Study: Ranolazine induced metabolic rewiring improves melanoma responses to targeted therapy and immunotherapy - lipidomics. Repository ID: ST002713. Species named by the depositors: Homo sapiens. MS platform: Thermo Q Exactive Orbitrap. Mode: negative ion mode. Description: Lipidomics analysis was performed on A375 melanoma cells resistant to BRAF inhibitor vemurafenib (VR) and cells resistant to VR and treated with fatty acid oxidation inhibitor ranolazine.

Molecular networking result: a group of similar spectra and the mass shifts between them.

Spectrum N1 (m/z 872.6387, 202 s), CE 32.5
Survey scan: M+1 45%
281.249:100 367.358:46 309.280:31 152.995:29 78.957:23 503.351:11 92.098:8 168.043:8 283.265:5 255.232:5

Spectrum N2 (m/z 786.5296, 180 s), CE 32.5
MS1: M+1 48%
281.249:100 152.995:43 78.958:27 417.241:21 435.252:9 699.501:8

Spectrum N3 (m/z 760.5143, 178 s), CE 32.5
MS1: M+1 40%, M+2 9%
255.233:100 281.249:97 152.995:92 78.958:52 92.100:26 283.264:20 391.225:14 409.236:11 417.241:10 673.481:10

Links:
N1 - N3: 112.124 (+C8H16)
N2 - N3: 26.015 (+C2H2)

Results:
N3: Head-group and chain ions give phosphatidylserine: PS 16:0_18:1, C40H76NO10P, [M-H]-.
N1: C48H91NO10P-; most likely C48H92NO10P as [M-H]-. No structure assigned.
N2: Fragments are those of a phosphatidylserine. Mass fits PS 18:1_18:1, C42H78NO10P, as [M-H]-.
